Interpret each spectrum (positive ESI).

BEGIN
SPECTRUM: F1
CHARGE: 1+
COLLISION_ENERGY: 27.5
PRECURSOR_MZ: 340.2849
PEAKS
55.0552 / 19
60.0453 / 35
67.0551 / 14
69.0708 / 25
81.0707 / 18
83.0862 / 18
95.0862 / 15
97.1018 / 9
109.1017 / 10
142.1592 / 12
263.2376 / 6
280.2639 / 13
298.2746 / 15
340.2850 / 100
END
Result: Ion formula C20H38NO3+; adduct and structure open. Confidence 1.00.
Peak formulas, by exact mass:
  55.0552: C4H7+
  60.0453: C2H6NO+
  67.0551: C5H7+
  69.0708: C5H9+
  81.0707: C6H9+
  83.0862: C6H11+
  95.0862: C7H11+
  97.1018: C7H13+
  109.1017: C8H13+
  142.1592: C9H20N+
  263.2376: C18H31O+ (loss of C2H7NO2)
  280.2639: C18H34NO+ (loss of C2H4O2)
  298.2746: C18H36NO2+ (loss of C2H2O)
  340.2850: C20H38NO3+ precursor

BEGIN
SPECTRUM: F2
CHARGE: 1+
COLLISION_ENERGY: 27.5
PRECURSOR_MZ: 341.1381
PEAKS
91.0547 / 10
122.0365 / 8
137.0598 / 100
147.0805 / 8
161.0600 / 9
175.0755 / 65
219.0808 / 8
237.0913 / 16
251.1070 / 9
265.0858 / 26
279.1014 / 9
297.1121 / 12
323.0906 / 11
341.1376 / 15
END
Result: Ion formula C20H21O5+; adduct and structure open. Confidence 1.00.
Peak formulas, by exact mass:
  91.0547: C7H7+
  137.0598: C8H9O2+
  147.0805: C10H11O+
  161.0600: C10H9O2+
  175.0755: C11H11O2+
  219.0808: C16H11O+
  237.0913: C16H13O2+
  251.1070: C17H15O2+ (loss of C3H6O3)
  265.0858: C17H13O3+ (loss of C3H8O2)
  279.1014: C18H15O3+ (loss of C2H6O2)
  297.1121: C18H17O4+ (loss of C2H4O)
  341.1376: C20H21O5+ precursor

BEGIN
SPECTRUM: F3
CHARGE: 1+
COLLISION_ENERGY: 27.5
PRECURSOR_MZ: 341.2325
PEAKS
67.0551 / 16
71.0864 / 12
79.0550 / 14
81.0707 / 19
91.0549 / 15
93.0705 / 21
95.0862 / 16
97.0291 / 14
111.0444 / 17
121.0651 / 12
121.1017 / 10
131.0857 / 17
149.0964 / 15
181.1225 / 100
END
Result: Ion formula C19H33O5+; adduct and structure open. Confidence 0.97.
Peak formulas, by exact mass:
  67.0551: C5H7+
  71.0864: C5H11+
  79.0550: C6H7+
  81.0707: C6H9+
  91.0549: C7H7+
  93.0705: C7H9+
  95.0862: C7H11+
  97.0291: C5H5O2+
  111.0444: C6H7O2+
  121.0651: C8H9O+
  121.1017: C9H13+
  131.0857: C10H11+
  149.0964: C10H13O+
  181.1225: C11H17O2+

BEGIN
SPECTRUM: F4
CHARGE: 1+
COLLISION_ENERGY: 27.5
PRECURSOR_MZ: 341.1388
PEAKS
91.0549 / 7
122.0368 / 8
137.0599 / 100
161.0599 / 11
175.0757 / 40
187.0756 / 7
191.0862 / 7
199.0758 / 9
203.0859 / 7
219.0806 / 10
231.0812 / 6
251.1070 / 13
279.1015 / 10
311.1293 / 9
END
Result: Ion formula C20H21O5+; adduct and structure open. Confidence 1.00.
Peak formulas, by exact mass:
  91.0549: C7H7+
  137.0599: C8H9O2+
  161.0599: C10H9O2+
  175.0757: C11H11O2+
  187.0756: C12H11O2+
  191.0862: C15H11+
  199.0758: C13H11O2+
  203.0859: C16H11+
  219.0806: C16H11O+
  231.0812: C17H11O+
  251.1070: C17H15O2+ (loss of C3H6O3)
  279.1015: C18H15O3+ (loss of C2H6O2)
  311.1293: C19H19O4+ (loss of CH2O)

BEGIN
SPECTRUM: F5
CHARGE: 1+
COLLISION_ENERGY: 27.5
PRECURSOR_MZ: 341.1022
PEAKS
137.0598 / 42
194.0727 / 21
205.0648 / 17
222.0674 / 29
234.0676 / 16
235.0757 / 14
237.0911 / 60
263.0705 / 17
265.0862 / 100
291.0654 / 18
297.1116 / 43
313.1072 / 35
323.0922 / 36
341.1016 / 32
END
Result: Ion formula C19H17O6+; adduct and structure open. Confidence 0.99.
Peak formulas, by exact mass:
  137.0598: C8H9O2+
  194.0727: C14H10O+•
  205.0648: C15H9O+
  222.0674: C15H10O2+•
  234.0676: C16H10O2+•
  235.0757: C16H11O2+
  237.0911: C16H13O2+
  263.0705: C17H11O3+ (loss of C2H6O3)
  265.0862: C17H13O3+ (loss of C2H4O3)
  291.0654: C18H11O4+ (loss of CH6O2)
  313.1072: C18H17O5+ (loss of CO)
  323.0922: C19H15O5+ (loss of H2O)
  341.1016: C19H17O6+ precursor

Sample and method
Study organism: Juncus setchuensis
Mass spectrometer: Q Exactive
Data set: Reference metabolome of Juncus setchuensis, several tissues, redundant spectra removed
